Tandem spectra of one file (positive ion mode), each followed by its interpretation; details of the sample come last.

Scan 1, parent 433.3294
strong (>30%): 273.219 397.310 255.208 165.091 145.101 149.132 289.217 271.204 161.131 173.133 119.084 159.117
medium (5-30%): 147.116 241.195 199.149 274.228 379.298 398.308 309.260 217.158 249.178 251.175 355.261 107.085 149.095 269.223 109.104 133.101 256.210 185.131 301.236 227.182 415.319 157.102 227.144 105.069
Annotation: Ion formula C27H45O4+; adduct and structure open. Retention 9.3 min.
Assigned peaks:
  105.069: C8H9+
  107.085: C8H11+
  119.084: C9H11+
  133.101: C10H13+
  145.101: C11H13+
  147.116: C11H15+
  149.095: C10H13O+
  149.132: C11H17+
  157.102: C12H13+
  159.117: C12H15+
  161.131: C12H17+
  165.091: C10H13O2+
  173.133: C13H17+
  185.131: C14H17+
  217.158: C15H21O+
  241.195: C18H25+
  255.208: C19H27+
  269.223: C20H29+
  271.204: C19H27O+
  273.219: C19H29O+
  301.236: C17H33O4+
  355.261: C24H35O2+ (loss of C3H10O2)
  379.298: C27H39O+ (loss of 3 H2O)
  397.310: C27H41O2+ (loss of 2 H2O)
  415.319: C27H43O3+ (loss of H2O)

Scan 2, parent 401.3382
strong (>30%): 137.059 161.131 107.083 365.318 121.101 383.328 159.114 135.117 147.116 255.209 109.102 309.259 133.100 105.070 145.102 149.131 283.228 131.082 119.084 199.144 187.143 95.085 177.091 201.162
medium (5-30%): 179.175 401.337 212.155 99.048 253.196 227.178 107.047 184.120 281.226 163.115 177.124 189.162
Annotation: Ion formula C27H45O2+; adduct and structure open. Retention 9.4 min.
Assigned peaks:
  95.085: C7H11+
  105.070: C8H9+
  107.047: C7H7O+
  119.084: C9H11+
  121.101: C9H13+
  133.100: C10H13+
  135.117: C10H15+
  137.059: C8H9O2+
  145.102: C11H13+
  147.116: C11H15+
  149.131: C11H17+
  161.131: C12H17+
  177.091: C11H13O2+
  189.162: C14H21+
  201.162: C15H21+
  227.178: C17H23+
  255.209: C19H27+
  365.318: C27H41+ (loss of 2 H2O)
  383.328: C27H43O+ (loss of H2O)
  401.337: C27H45O2+ (precursor)

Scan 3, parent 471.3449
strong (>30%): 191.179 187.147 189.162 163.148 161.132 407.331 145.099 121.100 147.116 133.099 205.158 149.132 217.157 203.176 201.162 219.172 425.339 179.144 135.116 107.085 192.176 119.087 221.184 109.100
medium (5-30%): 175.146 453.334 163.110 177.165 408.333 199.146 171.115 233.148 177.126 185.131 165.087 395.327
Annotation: Ion formula C30H47O4+; adduct and structure open. Likely class: Prenol lipids. Retention 9.4 min.
Assigned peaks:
  107.085: C8H11+
  109.100: C8H13+
  121.100: C9H13+
  135.116: C10H15+
  145.099: C11H13+
  147.116: C11H15+
  149.132: C11H17+
  161.132: C12H17+
  163.110: C11H15O+
  163.148: C12H19+
  171.115: C13H15+
  175.146: C13H19+
  177.126: C12H17O+
  185.131: C14H17+
  187.147: C14H19+
  189.162: C14H21+
  191.179: C14H23+
  199.146: C15H19+
  201.162: C15H21+
  203.176: C15H23+
  205.158: C14H21O+
  217.157: C15H21O+
  219.172: C15H23O+
  395.327: C28H43O+ (loss of C2H4O3)
  407.331: C29H43O+ (loss of CH2O2 + H2O)
  425.339: C29H45O2+ (loss of CH2O2)
  453.334: C30H45O3+ (loss of H2O)

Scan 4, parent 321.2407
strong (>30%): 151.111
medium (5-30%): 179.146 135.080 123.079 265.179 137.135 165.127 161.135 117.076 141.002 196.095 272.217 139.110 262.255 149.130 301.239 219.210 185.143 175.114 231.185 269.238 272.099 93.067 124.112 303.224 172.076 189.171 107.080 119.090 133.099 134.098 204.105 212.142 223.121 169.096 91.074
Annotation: Ion formula C20H33O3+; adduct and structure open. Retention 9.4 min.
Assigned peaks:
  91.074: C4H11O2+
  123.079: C8H11O+
  133.099: C10H13+
  135.080: C9H11O+
  139.110: C9H15O+
  149.130: C11H17+
  151.111: C10H15O+
  165.127: C11H17O+
  219.210: C16H27+
  265.179: C16H25O3+ (loss of C4H8)

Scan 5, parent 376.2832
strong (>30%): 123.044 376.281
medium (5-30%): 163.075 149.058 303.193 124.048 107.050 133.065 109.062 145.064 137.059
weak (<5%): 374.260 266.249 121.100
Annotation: Ion formula C23H38NO3+; adduct and structure open. Retention 9.5 min.
Assigned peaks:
  121.100: C9H13+
  123.044: C7H7O2+
  133.065: C9H9O+
  137.059: C8H9O2+
  145.064: C10H9O+
  149.058: C9H9O2+
  163.075: C10H11O2+
  303.193: C19H27O3+ (loss of C4H11N)
  376.281: C23H38NO3+ (precursor)

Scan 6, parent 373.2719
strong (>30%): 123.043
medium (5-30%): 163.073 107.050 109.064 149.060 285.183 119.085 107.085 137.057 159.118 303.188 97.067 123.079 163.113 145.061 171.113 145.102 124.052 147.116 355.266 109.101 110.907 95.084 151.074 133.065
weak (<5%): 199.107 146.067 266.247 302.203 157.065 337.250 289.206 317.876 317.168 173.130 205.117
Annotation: Ion formula C24H37O3+; adduct and structure open. Retention 9.5 min.
Assigned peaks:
  107.085: C8H11+
  109.064: C7H9O+
  109.101: C8H13+
  119.085: C9H11+
  123.043: C7H7O2+
  123.079: C8H11O+
  133.065: C9H9O+
  145.102: C11H13+
  147.116: C11H15+
  151.074: C9H11O2+
  157.065: C11H9O+
  163.073: C10H11O2+
  173.130: C13H17+
  285.183: C19H25O2+ (loss of C5H12O)
  337.250: C24H33O+ (loss of 2 H2O)

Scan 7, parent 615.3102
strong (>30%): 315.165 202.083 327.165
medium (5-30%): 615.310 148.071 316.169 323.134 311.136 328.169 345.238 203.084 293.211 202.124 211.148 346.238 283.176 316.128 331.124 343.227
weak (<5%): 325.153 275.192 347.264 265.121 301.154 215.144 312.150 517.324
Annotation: Likely formula C33H44N4O6 ([M+Na]+, ion C33H44N4NaO6+). Retention 9.6 min.
Assigned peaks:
  202.083: C10H13NNaO2+
  211.148: C16H19+
  265.121: C18H17O2+
  293.211: C18H29O3+
  615.310: C33H44N4NaO6+ (precursor)
Possible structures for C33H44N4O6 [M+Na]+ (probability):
  C=CC1=C(C)C(Cc2[nH]c(CC3=C(CCC(=O)O)C(C)C(=CC4NC(=O)C(C)C4CC)N3)c(CCC(=O)O)c2C)NC1=O, p=0.14
  other, p=0.86

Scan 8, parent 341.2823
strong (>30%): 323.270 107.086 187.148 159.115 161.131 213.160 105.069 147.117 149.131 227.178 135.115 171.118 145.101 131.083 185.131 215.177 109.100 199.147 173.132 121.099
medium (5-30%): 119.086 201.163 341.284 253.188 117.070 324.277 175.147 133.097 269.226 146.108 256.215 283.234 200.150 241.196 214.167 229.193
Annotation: Ion formula C24H37O+; adduct and structure open. Retention 9.8 min.
Assigned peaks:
  105.069: C8H9+
  109.100: C8H13+
  117.070: C9H9+
  119.086: C9H11+
  121.099: C9H13+
  135.115: C10H15+
  145.101: C11H13+
  147.117: C11H15+
  149.131: C11H17+
  159.115: C12H15+
  161.131: C12H17+
  173.132: C13H17+
  175.147: C13H19+
  185.131: C14H17+
  187.148: C14H19+
  199.147: C15H19+
  201.163: C15H21+
  215.177: C16H23+
  227.178: C17H23+
  229.193: C17H25+
  269.226: C20H29+ (loss of C4H8O)
  323.270: C24H35+ (loss of H2O)
  341.284: C24H37O+ (precursor)

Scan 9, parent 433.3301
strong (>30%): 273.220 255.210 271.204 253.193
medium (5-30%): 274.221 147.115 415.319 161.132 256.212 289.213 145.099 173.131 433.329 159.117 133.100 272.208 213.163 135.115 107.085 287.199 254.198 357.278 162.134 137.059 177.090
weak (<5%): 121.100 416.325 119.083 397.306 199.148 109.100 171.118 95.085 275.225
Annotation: Ion formula C27H45O4+; adduct and structure open. Retention 9.9 min.
Assigned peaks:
  95.085: C7H11+
  107.085: C8H11+
  109.100: C8H13+
  121.100: C9H13+
  133.100: C10H13+
  135.115: C10H15+
  137.059: C8H9O2+
  145.099: C11H13+
  147.115: C11H15+
  159.117: C12H15+
  161.132: C12H17+
  173.131: C13H17+
  177.090: C11H13O2+
  199.148: C15H19+
  213.163: C16H21+
  255.210: C19H27+
  271.204: C19H27O+
  273.220: C19H29O+
  287.199: C19H27O2+
  289.213: C19H29O2+
  357.278: C24H37O2+ (loss of C3H8O2)
  397.306: C27H41O2+ (loss of 2 H2O)
  415.319: C27H43O3+ (loss of H2O)
  433.329: C27H45O4+ (precursor)

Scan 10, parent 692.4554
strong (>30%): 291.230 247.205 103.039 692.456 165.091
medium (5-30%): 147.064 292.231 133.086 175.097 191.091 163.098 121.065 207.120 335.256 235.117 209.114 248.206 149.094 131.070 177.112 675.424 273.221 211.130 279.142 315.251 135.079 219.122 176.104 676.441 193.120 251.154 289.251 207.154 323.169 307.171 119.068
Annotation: Ion formula C35H66NO12+; adduct and structure open. Retention 10.1 min.
Assigned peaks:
  103.039: C4H7O3+
  119.068: C5H11O3+
  121.065: C8H9O+
  131.070: C6H11O3+
  133.086: C6H13O3+
  135.079: C9H11O+
  147.064: C6H11O4+
  149.094: C10H13O+
  165.091: C10H13O2+
  175.097: C8H15O4+
  176.104: C11H14NO+
  177.112: C8H17O4+
  191.091: C8H15O5+
  193.120: C12H17O2+
  207.120: C9H19O5+
  211.130: C12H19O3+
  219.122: C10H19O5+
  235.117: C10H19O6+
  247.205: C17H27O+
  273.221: C19H29O+
  279.142: C12H23O7+
  289.251: C20H33O+
  291.230: C19H31O2+
  307.171: C14H27O7+
  315.251: C18H35O4+
  323.169: C14H27O8+
  335.256: C21H35O3+
  675.424: C35H63O12+ (loss of NH3)
  692.456: C35H66NO12+ (precursor)

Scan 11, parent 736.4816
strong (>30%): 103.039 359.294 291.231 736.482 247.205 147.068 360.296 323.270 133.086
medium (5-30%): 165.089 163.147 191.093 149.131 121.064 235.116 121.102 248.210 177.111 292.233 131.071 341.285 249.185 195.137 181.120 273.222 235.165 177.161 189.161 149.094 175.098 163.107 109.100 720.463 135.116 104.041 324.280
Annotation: Ion formula C37H70NO13+; adduct and structure open. Retention 10.1 min.
Assigned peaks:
  103.039: C4H7O3+
  109.100: C8H13+
  121.064: C8H9O+
  121.102: C9H13+
  131.071: C6H11O3+
  133.086: C6H13O3+
  135.116: C10H15+
  149.094: C10H13O+
  149.131: C11H17+
  163.147: C12H19+
  165.089: C10H13O2+
  177.111: C8H17O4+
  177.161: C13H21+
  181.120: C11H17O2+
  189.161: C14H21+
  195.137: C12H19O2+
  235.116: C10H19O6+
  247.205: C17H27O+
  249.185: C16H25O2+
  273.222: C19H29O+
  291.231: C19H31O2+
  323.270: C24H35+
  359.294: C24H39O2+
  736.482: C37H70NO13+ (precursor)

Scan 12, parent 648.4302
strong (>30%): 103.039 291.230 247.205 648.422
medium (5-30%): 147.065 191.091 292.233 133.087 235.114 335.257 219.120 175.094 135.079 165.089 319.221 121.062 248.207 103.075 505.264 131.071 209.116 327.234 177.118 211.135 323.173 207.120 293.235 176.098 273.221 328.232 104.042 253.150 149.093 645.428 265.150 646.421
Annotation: Ion formula C33H62NO11+; adduct and structure open. Retention 10.1 min.
Assigned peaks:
  103.039: C4H7O3+
  103.075: C5H11O2+
  131.071: C6H11O3+
  135.079: C9H11O+
  147.065: C6H11O4+
  165.089: C10H13O2+
  175.094: C8H15O4+
  191.091: C8H15O5+
  207.120: C9H19O5+
  209.116: C12H17O3+
  219.120: C10H19O5+
  247.205: C17H27O+
  273.221: C19H29O+
  291.230: C19H31O2+
  335.257: C21H35O3+
  505.264: C24H41O11+
  648.422: C33H62NO11+ (precursor)

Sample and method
Source: Homo sapiens
Mass spectrometer: maXis
Study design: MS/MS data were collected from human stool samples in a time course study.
Method: maXis instrument, MS/MS
Material: stool
Data set: Human Stool Study from Human Stool
